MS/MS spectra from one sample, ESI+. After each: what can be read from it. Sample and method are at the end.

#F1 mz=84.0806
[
* '51.9608': 6.9
* '56.0500': 55.0 (C3H6N+ loss of C2H4)
* '76.0991': 6.1
* '84.0810': 100.0 (precursor)
]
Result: The ion is C5H10N+. Possibly formed in the source. tR 19.7 min. Collision energy 53.

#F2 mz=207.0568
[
* '67.0546': 6.9 (C5H7+)
* '68.0170': 5.9
* '89.0390': 9.1 (C7H5+)
* '90.0470': 6.0
* '95.0494': 7.7 (C6H7O+)
* '98.9999': 8.8 (C5H4Cl+)
* '102.0469': 9.4
* '103.0543': 7.2 (C8H7+)
* '115.0547': 17.9 (C9H7+ loss of C3H5ClO)
* '116.0621': 13.9 (C9H8+•)
* '120.0809': 7.4
* '125.0156': 100.0 (C7H6Cl+ loss of C5H6O)
* '128.0624': 13.2 (C10H8+•)
* '129.0706': 9.1 (C10H9+ loss of C2H3ClO)
* '141.0110': 5.6 (C7H6ClO+ loss of C5H6)
* '141.0714': 5.0
* '152.0624': 6.5
* '153.0702': 10.1 (C12H9+ loss of H3ClO)
* '165.0107': 12.8 (C9H6ClO+ loss of C3H6)
* '178.2061': 6.1
* '179.0641': 6.9
* '207.0574': 18.3 (precursor)
]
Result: The ion is C12H12ClO+. tR 19.7 min. Collision energy 53.

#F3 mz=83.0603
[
* '55.0547': 14.1
* '56.0500': 100.0 (C3H6N+ loss of HCN)
* '64.0203': 11.1
* '74.0967': 10.2
]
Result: Ion C4H7N2+, likely [M+H]+ of C4H6N2; structure open. tR 19.6 min. Collision energy 53.
Possible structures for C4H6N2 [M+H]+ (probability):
  21% Fomepizole, Cc1cn[nH]c1
  7% 4-methylimidazole, Cc1cnc[nH]1
  72% something else

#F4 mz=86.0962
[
* '52.0064': 12.2
* '57.0576': 14.3
* '58.0657': 26.8 (C3H8N+ loss of C2H4)
* '71.0733': 54.2
* '86.0966': 100.0 (precursor)
]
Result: The ion is C5H12N+. tR 19.6 min. Collision energy 53.

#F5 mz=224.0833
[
* '55.9348': 4.8
* '56.9427': 45.5
* '72.9374': 40.1
* '89.0389': 10.6 (C7H5+)
* '90.0469': 3.7
* '90.9481': 9.4
* '98.9998': 5.6 (C5H4Cl+)
* '113.9640': 19.5
* '115.0544': 15.4 (C9H7+)
* '116.0625': 8.8
* '125.0157': 100.0 (C7H6Cl+ loss of C5H9NO)
* '128.0625': 10.7 (C10H8+•)
* '129.0702': 8.1 (C10H9+ loss of C2H6ClNO)
* '131.9745': 14.7
* '141.9593': 3.7
* '153.0699': 6.9
* '159.9697': 7.5
* '163.0311': 6.4 (C10H8Cl+ loss of C2H7NO)
* '179.0626': 9.3 (C11H12Cl+ loss of CH3NO)
* '207.0585': 14.8 (C12H12ClO+ loss of NH3)
* '207.0760': 3.4
* '224.0854': 7.2 (precursor)
]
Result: The ion is C12H15ClNO+. tR 19.7 min. Collision energy 53.

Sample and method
Organism: Rattus norvegicus
MS platform: Thermo Q Exactive Orbitrap
Sample: health: chronic social isolation (depression model); dose: 15 mg/kg/day; time: 3 weeks treatment; material: serum; treatment: fluoxetine; chromatography: HILIC; SeQuant ZIC-HILIC (150 x 2.1mm,5um)
Dataset: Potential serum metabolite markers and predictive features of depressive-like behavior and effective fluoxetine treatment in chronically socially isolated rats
